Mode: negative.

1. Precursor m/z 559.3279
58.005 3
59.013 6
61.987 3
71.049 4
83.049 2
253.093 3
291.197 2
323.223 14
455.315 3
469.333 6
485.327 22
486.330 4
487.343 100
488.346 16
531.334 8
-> Ion C32H47O8-, likely [M-H]- of C32H48O8; structure open. Likely class: Prenol lipids. CE 27.5.
Annotated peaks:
323.223: C19H31O4-
469.333: C30H45O4- loss of C2H2O4
485.327: C30H45O5- loss of C2H2O3
487.343: C30H47O5- loss of C2O3
531.334: C31H47O7- loss of CO

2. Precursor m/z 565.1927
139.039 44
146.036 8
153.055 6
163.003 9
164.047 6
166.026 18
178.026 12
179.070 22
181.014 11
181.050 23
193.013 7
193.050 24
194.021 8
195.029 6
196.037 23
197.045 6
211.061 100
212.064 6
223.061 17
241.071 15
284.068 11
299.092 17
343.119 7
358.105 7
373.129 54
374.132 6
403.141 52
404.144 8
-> Ion C27H33O13-, likely [M-H]- of C27H34O13; structure open. CE 27.5.
Annotated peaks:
153.055: C8H9O3-
178.026: C9H6O4-•
181.014: C8H5O5-
181.050: C9H9O4-
196.037: C9H8O5-•
197.045: C9H9O5-
211.061: C10H11O5-
223.061: C11H11O5-
241.071: C11H13O6-
299.092: C17H15O5-
343.119: C19H19O6-
373.129: C20H21O7- loss of C7H12O6
403.141: C21H23O8- loss of C6H10O5

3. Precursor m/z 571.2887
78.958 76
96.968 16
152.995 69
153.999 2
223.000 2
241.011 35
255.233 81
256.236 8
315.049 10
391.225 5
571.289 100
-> Level 3: LPI 16:0 | C25H49O12P | [M-H]-. The spectrum gives chain length, not branching or attachment site. CE 27.5.
Annotated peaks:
241.011: C6H10O8P-
255.233: C16H31O2-
315.049: C9H16O10P-
391.225: C19H36O6P- loss of C6H12O6
571.289: C25H48O12P- precursor

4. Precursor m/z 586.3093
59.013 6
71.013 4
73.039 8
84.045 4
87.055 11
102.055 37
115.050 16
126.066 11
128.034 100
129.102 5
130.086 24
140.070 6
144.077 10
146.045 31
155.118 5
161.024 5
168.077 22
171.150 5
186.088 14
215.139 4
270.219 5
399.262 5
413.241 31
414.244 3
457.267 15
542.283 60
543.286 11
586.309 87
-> Ion C26H44N5O10-, likely [M-H]- of C26H45N5O10; structure open. Likely class: Carboxylic acids and derivatives. CE 27.5.
Annotated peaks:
144.077: C5H10N3O2-
168.077: C7H10N3O2-
171.150: C9H19N2O-
186.088: C7H12N3O3-
215.139: C10H19N2O3-
270.219: C14H28N3O2-
399.262: C19H35N4O5- loss of C7H9NO5
457.267: C21H37N4O7- loss of C5H7NO3
542.283: C24H40N5O9- loss of C2H4O
586.309: C26H44N5O10- precursor

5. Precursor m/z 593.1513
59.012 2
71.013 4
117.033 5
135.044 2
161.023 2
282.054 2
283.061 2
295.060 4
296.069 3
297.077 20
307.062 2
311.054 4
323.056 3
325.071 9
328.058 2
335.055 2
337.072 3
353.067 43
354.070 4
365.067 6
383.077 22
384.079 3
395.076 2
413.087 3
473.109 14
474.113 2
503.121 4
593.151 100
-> [M-H]-, C27H30O15, O=c1cc(-c2ccc(O)cc2)oc2c(C3OC(CO)C(O)C(O)C3O)c(O)c(C3OC(CO)C(O)C(O)C3O)c(O)c12, Vicenin 2 [level 2]. Compound class: Phenylpropanoids and polyketides / Flavonoids. CE 27.5.
Annotated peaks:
283.061: C16H11O5-
295.060: C17H11O5-
297.077: C17H13O5-
307.062: C18H11O5-
323.056: C18H11O6-
325.071: C18H13O6-
335.055: C19H11O6-
337.072: C19H13O6-
353.067: C19H13O7-
365.067: C20H13O7-
383.077: C20H15O8-
413.087: C21H17O9- loss of C6H12O6
473.109: C23H21O11- loss of C4H8O4
503.121: C24H23O12- loss of C3H6O3
593.151: C27H29O15- precursor

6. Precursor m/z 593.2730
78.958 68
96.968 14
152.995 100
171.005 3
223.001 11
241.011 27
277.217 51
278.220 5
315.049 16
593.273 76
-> Level 3: LPI 18:3 | C27H47O12P | [M-H]-. Double-bond position and branching are not determined. CE 27.5.
Annotated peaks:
223.001: C6H8O7P-
241.011: C6H10O8P-
277.217: C18H29O2-
315.049: C9H16O10P-
593.273: C27H46O12P- precursor

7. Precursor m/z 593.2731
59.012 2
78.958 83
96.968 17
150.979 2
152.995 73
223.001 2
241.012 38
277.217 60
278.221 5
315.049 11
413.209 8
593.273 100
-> Lipid: LPI 18:3 (C27H47O12P, [M-H]-). CE 27.5.
Annotated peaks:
241.012: C6H10O8P-
277.217: C18H29O2-
315.049: C9H16O10P-
413.209: C21H34O6P- loss of C6H12O6
593.273: C27H46O12P- precursor

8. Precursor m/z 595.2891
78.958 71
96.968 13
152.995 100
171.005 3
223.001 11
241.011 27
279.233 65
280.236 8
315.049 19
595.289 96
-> Fragments are those of a lysophosphatidylinositol. Mass fits LPI 18:2, C27H49O12P, as [M-H]-. CE 27.5.
Annotated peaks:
152.995: C3H6O5P-
223.001: C6H8O7P-
241.011: C6H10O8P-
279.233: C18H31O2-
315.049: C9H16O10P-
595.289: C27H48O12P- precursor

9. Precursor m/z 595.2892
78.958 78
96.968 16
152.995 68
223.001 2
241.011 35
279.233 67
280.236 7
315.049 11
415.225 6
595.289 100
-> [M-H]- of LPI 18:2, C27H49O12P (rule-based lipid annotation). The chain is known only by its carbons and double bonds. CE 27.5.
Annotated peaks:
241.011: C6H10O8P-
279.233: C18H31O2-
315.049: C9H16O10P-
415.225: C21H36O6P- loss of C6H12O6
595.289: C27H48O12P- precursor

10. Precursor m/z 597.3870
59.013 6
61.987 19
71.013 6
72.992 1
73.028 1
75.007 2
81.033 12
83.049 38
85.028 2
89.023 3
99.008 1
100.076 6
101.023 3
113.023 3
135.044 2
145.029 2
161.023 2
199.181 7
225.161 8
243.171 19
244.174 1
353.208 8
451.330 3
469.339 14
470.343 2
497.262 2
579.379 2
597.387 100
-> Composition C30H53N4O8-; not identified further. Likely class: Fatty Acyls. CE 27.5.
Annotated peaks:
81.033: C3H3N3-•
145.029: C9H5O2-
199.181: C11H23N2O-
225.161: C12H21N2O2-
243.171: C12H23N2O3-
353.208: C18H29N2O5-
451.330: C24H43N4O4- loss of C6H10O4
469.339: C24H45N4O5- loss of C6H8O3
497.262: C23H37N4O8- loss of C7H16
597.387: C30H53N4O8- precursor

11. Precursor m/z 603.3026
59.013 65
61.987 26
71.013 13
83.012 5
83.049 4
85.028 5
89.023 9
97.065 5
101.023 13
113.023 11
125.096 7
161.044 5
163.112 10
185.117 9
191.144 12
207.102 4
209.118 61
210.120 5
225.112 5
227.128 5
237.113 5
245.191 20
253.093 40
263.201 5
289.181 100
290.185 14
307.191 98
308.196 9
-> Composition C29H47O13-; not identified further. CE 27.5.
Annotated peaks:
163.112: C11H15O-
185.117: C10H17O3-
191.144: C13H19O-
207.102: C12H15O3-
209.118: C12H17O3-
225.112: C12H17O4-
227.128: C12H19O4-
237.113: C13H17O4-
245.191: C17H25O-
253.093: C9H17O8-
263.201: C17H27O2-
289.181: C18H25O3-
307.191: C18H27O4-

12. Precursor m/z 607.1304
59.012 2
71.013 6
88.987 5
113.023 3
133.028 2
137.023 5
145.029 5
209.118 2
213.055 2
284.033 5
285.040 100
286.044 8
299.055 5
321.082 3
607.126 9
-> Ion C27H27O16-, likely [M-H]- of C27H28O16; structure open. Likely class: Flavonoids. CE 27.5.
Annotated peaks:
285.040: C15H9O6-
299.055: C16H11O6-
607.126: C27H27O16- precursor

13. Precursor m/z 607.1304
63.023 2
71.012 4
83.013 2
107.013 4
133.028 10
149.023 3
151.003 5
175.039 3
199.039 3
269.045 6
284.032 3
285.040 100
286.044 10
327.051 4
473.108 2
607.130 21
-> Ion C27H27O16-, likely [M-H]- of C27H28O16; structure open. Likely class: Flavonoids. CE 27.5.
Annotated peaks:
269.045: C15H9O5-
285.040: C15H9O6-
327.051: C17H11O7-
607.130: C27H27O16- precursor

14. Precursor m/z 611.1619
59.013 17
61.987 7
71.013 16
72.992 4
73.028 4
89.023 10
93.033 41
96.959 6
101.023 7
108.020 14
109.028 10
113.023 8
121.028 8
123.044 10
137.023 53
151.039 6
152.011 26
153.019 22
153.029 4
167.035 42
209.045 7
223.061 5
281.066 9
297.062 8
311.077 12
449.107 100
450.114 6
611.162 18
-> Unassigned. CE 27.5.

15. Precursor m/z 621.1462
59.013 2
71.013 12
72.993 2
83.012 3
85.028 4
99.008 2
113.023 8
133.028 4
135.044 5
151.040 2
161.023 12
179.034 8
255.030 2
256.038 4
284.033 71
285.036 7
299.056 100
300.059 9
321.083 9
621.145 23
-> Ion C28H29O16-, likely [M-H]- of C28H30O16; structure open. Likely class: Flavonoids. CE 27.5.
Chance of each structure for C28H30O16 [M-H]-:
COc1c(OC2OC(C(=O)O)C(O)C(O)C2OC2OC(C)C(O)C(O)C2O)cc2oc(-c3ccc(O)cc3)cc(=O)c2c1O, p=0.14
not listed, p=0.86
Annotated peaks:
113.023: C5H5O3-
179.034: C9H7O4-
284.033: C15H8O6-•
299.056: C16H11O6-
321.083: C12H17O10-
621.145: C28H29O16- precursor

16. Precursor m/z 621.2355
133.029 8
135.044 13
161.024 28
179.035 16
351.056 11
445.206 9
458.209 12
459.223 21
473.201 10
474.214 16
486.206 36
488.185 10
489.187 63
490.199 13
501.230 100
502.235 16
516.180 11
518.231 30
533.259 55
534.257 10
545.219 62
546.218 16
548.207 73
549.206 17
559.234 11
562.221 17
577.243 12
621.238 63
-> Ion C35H33N4O7-, likely [M-H]- of C35H34N4O7; structure open. Likely class: Tetrapyrroles and derivatives. CE 27.5.
Annotated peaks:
133.029: C8H5O2-
135.044: C6H5N3O-•
179.035: C9H7O4-
458.209: C27H28N3O4- loss of C8H5NO3
473.201: C32H27NO3-•
490.199: C27H28N3O6- loss of C8H5NO
516.180: C28H26N3O7- loss of C7H7N
545.219: C33H29N4O4- loss of C2H4O3
548.207: C34H30NO6- loss of CH3N3O
559.234: C34H31N4O4- loss of CH2O3
562.221: C33H30N4O5-•
621.238: C35H33N4O7- precursor

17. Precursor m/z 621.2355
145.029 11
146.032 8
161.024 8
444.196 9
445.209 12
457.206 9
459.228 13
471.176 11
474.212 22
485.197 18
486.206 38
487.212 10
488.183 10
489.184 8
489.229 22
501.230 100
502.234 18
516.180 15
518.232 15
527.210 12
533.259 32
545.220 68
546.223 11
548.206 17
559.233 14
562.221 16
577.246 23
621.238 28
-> Ion C35H33N4O7-, likely [M-H]- of C35H34N4O7; structure open. Likely class: Tetrapyrroles and derivatives. CE 27.5.
Annotated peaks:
161.024: C9H5O3-
444.196: C31H26NO2- loss of C4H7N3O5
488.183: C27H26N3O6- loss of C8H7NO
516.180: C31H24N4O4-•
527.210: C33H27N4O3- loss of C2H6O4
545.220: C33H29N4O4- loss of C2H4O3
548.206: C32H28N4O5-•
562.221: C33H30N4O5-•
577.246: C34H33N4O5- loss of CO2
621.238: C35H33N4O7- precursor

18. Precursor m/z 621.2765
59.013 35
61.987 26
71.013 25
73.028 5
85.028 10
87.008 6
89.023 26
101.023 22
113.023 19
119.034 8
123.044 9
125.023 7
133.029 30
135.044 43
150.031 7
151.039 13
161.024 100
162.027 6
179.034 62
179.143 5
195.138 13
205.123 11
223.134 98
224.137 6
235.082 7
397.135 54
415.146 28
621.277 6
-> Composition C28H45O15-; not identified further. CE 27.5.
Annotated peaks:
151.039: C8H7O3-
161.024: C9H5O3-
179.034: C9H7O4-
195.138: C12H19O2-
205.123: C13H17O2-
223.134: C13H19O3-
235.082: C9H15O7-
397.135: C15H25O12-
415.146: C15H27O13-
621.277: C28H45O15- precursor

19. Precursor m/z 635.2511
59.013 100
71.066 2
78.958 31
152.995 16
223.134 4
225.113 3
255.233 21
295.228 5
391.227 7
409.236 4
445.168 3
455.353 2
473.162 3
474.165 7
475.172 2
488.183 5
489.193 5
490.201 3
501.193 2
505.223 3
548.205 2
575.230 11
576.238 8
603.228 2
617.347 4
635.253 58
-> Composition C36H35N4O7-; not identified further. Likely class: Tetrapyrroles and derivatives. CE 27.5.
Annotated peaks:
488.183: C27H26N3O6- loss of C9H9NO
489.193: C30H25N4O3- loss of C6H10O4
575.230: C34H31N4O5- loss of C2H4O2
635.253: C36H35N4O7- precursor

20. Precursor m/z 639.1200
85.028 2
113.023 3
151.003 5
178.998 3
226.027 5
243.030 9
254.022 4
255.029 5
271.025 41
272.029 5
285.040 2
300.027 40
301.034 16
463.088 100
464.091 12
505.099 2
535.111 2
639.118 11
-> Ion C27H27O18-, likely [M-H]- of C27H28O18; structure open. Likely class: Flavonoids. CE 27.5.
Annotated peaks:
243.030: C13H7O5-
300.027: C15H8O7-•
463.088: C21H19O12- loss of C6H8O6
639.118: C27H27O18- precursor

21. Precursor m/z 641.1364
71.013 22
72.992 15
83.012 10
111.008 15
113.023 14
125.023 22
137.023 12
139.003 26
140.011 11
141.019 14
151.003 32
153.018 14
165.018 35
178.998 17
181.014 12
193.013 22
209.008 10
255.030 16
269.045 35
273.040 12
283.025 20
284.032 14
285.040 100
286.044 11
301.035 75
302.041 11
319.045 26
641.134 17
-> No confident match or formula. CE 27.5.

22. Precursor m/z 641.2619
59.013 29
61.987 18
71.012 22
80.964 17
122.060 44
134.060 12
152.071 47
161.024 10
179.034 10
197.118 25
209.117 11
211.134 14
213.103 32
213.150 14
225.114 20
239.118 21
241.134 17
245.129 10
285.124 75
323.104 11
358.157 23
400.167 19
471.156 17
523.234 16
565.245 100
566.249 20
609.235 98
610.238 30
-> Composition C35H37N4O8-; not identified further. Likely class: Tetrapyrroles and derivatives. CE 27.5.
Annotated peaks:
122.060: C5H6N4-•
134.060: C8H8NO-
152.071: C6H8N4O-•
179.034: C7H5N3O3-•
197.118: C11H17O3-
209.117: C10H15N3O2-•
211.134: C12H19O3-
213.103: C13H13N2O-
213.150: C12H21O3-
225.114: C12H17O4-
239.118: C15H15N2O-
241.134: C15H17N2O-
245.129: C14H17N2O2-
285.124: C16H17N2O3-
323.104: C18H15N2O4-
358.157: C22H20N3O2-
400.167: C24H22N3O3-
471.156: C27H23N2O6- loss of C8H14N2O2
565.245: C33H33N4O5- loss of C2H4O3
609.235: C34H33N4O7- loss of CH4O

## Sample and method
Species named by the depositors: Catalpa ovata
MS platform: Q Exactive
Data set: Reference metabolome of Catalpa ovata, several tissues, redundant spectra removed
